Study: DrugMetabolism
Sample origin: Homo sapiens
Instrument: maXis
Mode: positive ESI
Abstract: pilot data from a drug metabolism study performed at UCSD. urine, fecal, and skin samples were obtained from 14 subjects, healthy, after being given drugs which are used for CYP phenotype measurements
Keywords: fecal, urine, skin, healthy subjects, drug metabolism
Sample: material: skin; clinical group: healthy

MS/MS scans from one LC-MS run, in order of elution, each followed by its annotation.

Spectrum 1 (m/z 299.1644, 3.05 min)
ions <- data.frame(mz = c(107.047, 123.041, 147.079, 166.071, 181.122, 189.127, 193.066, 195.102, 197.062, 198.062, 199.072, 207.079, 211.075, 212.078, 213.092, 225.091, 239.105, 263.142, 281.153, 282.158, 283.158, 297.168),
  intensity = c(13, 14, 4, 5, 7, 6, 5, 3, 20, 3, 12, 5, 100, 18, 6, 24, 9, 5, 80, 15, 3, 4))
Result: C19H23O3+; most likely C19H22O3 as [M+H]+. No structure assigned. (p = 0.93).
Structure candidates for C19H22O3 [M+H]+, most likely first: Acerogenin B, Oc1ccc2cc1Oc1ccc(cc1)CCCCC(O)CC2: 10%; Oc1ccc2cc1-c1cc(ccc1O)CCC(O)CCCC2: 7%; acerogenin A, Oc1ccc2cc1Oc1ccc(cc1)CCC(O)CCCC2: 6%; not listed: 77%
Annotated peaks: 281.153 C19H21O2+ (H2O lost); 263.142 C19H19O+ (2 H2O lost); 239.105 C16H15O2+ (C3H8O lost); 225.091 C15H13O2+ (C4H10O lost); 213.092 C14H13O2+ (C5H10O lost); 211.075 C14H11O2+ (C5H12O lost); 189.127 C13H17O+ (C6H6O2 lost); 181.122 C11H17O2+ (C8H6O lost); 107.047 C7H7O+ (C12H16O2 lost)

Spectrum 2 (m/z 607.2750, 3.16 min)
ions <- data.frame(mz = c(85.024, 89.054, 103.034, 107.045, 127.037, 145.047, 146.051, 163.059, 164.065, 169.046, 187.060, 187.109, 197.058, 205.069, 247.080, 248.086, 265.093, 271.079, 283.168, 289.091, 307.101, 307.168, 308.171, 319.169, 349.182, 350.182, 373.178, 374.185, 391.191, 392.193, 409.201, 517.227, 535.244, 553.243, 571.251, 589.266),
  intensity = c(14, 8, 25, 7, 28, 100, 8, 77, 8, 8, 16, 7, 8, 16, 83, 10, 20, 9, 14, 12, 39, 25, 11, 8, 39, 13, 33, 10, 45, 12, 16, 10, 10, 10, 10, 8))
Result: C31H43O12+; most likely C31H42O12 as [M+H]+. No structure assigned. (p = 0.95).
Annotated peaks: 589.266 C31H41O11+ (H2O lost); 571.251 C31H39O10+ (2 H2O lost); 553.243 C31H37O9+ (3 H2O lost); 517.227 C24H37O12+ (C7H6 lost); 391.191 C18H31O9+; 319.169 C22H23O2+; 307.168 C21H23O2+; 307.101 C12H19O9+; 289.091 C12H17O8+; 283.168 C19H23O2+; 271.079 C12H15O7+; 265.093 C10H17O8+; 247.080 C10H15O7+; 205.069 C8H13O6+; 197.058 C13H9O2+; 187.109 C13H15O+; 187.060 C8H11O5+; 163.059 C6H11O5+; 145.047 C6H9O4+; 127.037 C6H7O3+

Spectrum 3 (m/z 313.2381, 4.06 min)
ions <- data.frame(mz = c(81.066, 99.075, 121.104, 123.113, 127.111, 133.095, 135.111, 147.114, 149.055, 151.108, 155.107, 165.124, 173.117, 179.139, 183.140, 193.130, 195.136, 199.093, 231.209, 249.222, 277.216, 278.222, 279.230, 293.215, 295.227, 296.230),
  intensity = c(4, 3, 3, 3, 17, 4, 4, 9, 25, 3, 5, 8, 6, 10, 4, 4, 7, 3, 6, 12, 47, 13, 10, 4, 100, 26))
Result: C18H33O4+; most likely C18H32O4 as [M+H]+. No structure assigned. Likely class: Fatty Acyls. (p = 0.83).
Annotated peaks: 295.227 C18H31O3+ (H2O lost); 277.216 C18H29O2+ (2 H2O lost); 249.222 C17H29O+ (CH2O2 + H2O lost); 231.209 C17H27+ (CH6O4 lost); 195.136 C12H19O2+ (C6H14O2 lost); 173.117 C9H17O3+ (C9H16O lost); 155.107 C9H15O2+ (C9H18O2 lost); 147.114 C11H15+ (C7H18O4 lost); 127.111 C8H15O+ (C10H18O3 lost)

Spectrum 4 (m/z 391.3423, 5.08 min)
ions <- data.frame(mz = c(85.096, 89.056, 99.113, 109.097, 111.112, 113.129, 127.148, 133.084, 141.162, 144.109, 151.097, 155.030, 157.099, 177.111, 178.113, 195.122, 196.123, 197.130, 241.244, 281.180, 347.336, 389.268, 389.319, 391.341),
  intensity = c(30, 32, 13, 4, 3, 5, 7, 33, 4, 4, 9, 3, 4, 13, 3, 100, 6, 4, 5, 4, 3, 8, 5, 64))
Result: C22H47O5+; most likely C22H46O5 as [M+H]+. No structure assigned. (p = 0.95).
Structure candidates for C22H46O5 [M+H]+, most likely first: 2-[2-[2-(2-tetradecoxyethoxy)ethoxy]ethoxy]ethanol, CCCCCCCCCCCCCCOCCOCCOCCOCCO: 48%; not listed: 52%
Annotated peaks: 391.341 C22H47O5+ precursor; 195.122 C8H19O5+ (C14H28 lost); 151.097 C6H15O4+; 127.148 C9H19+

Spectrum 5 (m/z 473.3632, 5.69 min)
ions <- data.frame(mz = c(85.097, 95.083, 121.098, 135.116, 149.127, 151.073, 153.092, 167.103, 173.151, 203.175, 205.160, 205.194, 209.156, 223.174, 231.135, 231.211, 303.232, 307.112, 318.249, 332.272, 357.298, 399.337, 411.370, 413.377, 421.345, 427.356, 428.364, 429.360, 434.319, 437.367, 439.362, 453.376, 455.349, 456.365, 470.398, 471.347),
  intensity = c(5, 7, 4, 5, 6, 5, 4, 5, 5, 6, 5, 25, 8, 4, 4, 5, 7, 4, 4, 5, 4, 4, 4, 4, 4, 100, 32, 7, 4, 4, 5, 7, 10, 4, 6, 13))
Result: Ion formula C30H49O4+; adduct and structure open. (p = 0.98).
Annotated peaks: 455.349 C30H47O3+ (H2O lost); 427.356 C29H47O2+ (CH2O2 lost); 303.232 C20H31O2+ (C10H18O2 lost); 231.211 C17H27+; 231.135 C15H19O2+; 205.194 C15H25+; 173.151 C10H21O2+; 151.073 C9H11O2+; 135.116 C10H15+

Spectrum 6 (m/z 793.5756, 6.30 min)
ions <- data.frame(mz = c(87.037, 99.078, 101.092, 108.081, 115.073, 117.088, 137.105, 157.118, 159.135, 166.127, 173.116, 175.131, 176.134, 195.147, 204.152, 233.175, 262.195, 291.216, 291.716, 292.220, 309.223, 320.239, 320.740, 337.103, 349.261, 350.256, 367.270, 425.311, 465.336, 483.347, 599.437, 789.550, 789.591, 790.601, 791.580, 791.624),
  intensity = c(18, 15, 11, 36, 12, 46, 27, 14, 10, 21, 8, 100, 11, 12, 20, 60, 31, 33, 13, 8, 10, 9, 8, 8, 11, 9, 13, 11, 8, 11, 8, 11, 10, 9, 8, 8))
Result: Ion formula C44H83NaO8P+; adduct and structure open. Another ion of the same compound would help confirm this. (p = 0.91).
Annotated peaks: 233.175 C12H25O4+; 175.131 C9H19O3+; 173.116 C9H17O3+; 115.073 C6H11O2+
